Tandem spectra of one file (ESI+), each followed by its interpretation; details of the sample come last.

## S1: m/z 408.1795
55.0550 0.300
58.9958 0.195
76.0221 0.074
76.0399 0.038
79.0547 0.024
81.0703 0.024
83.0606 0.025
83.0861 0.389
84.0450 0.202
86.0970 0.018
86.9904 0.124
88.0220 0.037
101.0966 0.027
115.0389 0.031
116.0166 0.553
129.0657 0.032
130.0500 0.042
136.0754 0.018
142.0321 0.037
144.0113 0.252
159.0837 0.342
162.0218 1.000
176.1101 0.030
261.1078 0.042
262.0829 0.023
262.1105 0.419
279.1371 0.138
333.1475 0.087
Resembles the [M+H]+ spectrum of S-hexyl-glutathione (CCCCCCSCC(NC(=O)CCC(N)C(=O)O)C(=O)NCC(=O)O, m/z 392.1850); the precursor differs by +O. 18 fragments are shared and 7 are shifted. Formula C16H29N3O7S, [M+H]+. The formula is firmer than the structure. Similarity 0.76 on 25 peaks. Energy setting: 27.5.
Peaks: 55.0550 C4H7+ | 58.9958 C2H3S+ | 76.0221 C2H6NS+ | 76.0399 C2H6NO2+ | 79.0547 C6H7+ | 83.0861 C6H11+ | 84.0450 C4H6NO+ | 86.9904 C3H3OS+ | 88.0220 C3H6NS+ | 101.0966 C6H13O+ | 116.0166 C4H6NOS+ | 129.0657 C5H9N2O2+ | 130.0500 C5H8NO3+ | 144.0113 C5H6NO2S+ | 159.0837 C8H15OS+ | 162.0218 C5H8NO3S+ | 176.1101 C8H18NOS+ | 262.1105 C11H20NO4S+ | 279.1371 C11H23N2O4S+ | 333.1475 C14H25N2O5S+ (loss of C2H5NO2)

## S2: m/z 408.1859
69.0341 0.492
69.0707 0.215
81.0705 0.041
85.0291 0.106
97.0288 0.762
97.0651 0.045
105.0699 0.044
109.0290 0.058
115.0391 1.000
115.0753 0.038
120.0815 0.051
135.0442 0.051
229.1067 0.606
Tentative composition C17H30NO10+. Estimated probability 0.74. Energy setting: 27.5.
Peaks: 69.0341 C4H5O+ | 69.0707 C5H9+ | 81.0705 C6H9+ | 85.0291 C4H5O2+ | 97.0288 C5H5O2+ | 97.0651 C6H9O+ | 105.0699 C8H9+ | 109.0290 C6H5O2+ | 115.0391 C5H7O3+ | 135.0442 C8H7O2+ | 229.1067 C11H17O5+

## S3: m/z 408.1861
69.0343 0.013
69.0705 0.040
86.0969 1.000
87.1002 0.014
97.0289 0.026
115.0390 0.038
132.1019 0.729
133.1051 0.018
Tentative composition C17H30NO10+. Estimated probability 0.68. Energy setting: 27.5.
Peaks: 69.0705 C5H9+ | 86.0969 C5H12N+ | 132.1019 C6H14NO2+

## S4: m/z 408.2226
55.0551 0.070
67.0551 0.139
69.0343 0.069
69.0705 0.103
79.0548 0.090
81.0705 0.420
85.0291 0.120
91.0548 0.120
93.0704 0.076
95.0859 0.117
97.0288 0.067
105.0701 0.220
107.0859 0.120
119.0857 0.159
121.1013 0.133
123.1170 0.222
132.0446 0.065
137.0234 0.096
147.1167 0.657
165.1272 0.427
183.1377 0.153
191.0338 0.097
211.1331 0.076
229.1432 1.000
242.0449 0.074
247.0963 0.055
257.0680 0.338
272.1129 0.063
Likely formula C18H30O9 ([M+NH4]+, ion C18H34NO9+). Estimated probability 0.97. Energy setting: 27.5.
Peaks: 55.0551 C4H7+ | 67.0551 C5H7+ | 69.0343 C4H5O+ | 69.0705 C5H9+ | 79.0548 C6H7+ | 81.0705 C6H9+ | 85.0291 C4H5O2+ | 91.0548 C7H7+ | 93.0704 C7H9+ | 95.0859 C7H11+ | 97.0288 C5H5O2+ | 105.0701 C8H9+ | 107.0859 C8H11+ | 119.0857 C9H11+ | 121.1013 C9H13+ | 123.1170 C9H15+ | 137.0234 C7H5O3+ | 147.1167 C11H15+ | 165.1272 C11H17O+ | 183.1377 C11H19O2+ | 191.0338 C10H7O4+ | 211.1331 C12H19O3+ | 229.1432 C12H21O4+

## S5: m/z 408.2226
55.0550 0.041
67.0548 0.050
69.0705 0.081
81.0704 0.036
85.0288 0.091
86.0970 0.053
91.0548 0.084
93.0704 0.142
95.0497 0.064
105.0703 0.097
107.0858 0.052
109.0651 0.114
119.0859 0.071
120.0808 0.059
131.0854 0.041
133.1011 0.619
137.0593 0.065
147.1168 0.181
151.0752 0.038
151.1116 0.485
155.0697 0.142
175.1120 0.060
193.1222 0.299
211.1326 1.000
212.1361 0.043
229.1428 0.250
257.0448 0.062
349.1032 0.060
Ion formula C18H34NO9+; adduct and structure open. Estimated probability 1.00. Energy setting: 27.5.
Peaks: 55.0550 C4H7+ | 67.0548 C5H7+ | 69.0705 C5H9+ | 85.0288 C4H5O2+ | 91.0548 C7H7+ | 93.0704 C7H9+ | 95.0497 C6H7O+ | 105.0703 C8H9+ | 107.0858 C8H11+ | 109.0651 C7H9O+ | 119.0859 C9H11+ | 131.0854 C10H11+ | 133.1011 C10H13+ | 137.0593 C8H9O2+ | 147.1168 C11H15+ | 151.1116 C10H15O+ | 155.0697 C8H11O3+ | 175.1120 C12H15O+ | 193.1222 C12H17O2+ | 211.1326 C12H19O3+ | 229.1428 C12H21O4+

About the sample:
Species named by the depositors: Clematis chinensis
MS platform: Q Exactive
Title: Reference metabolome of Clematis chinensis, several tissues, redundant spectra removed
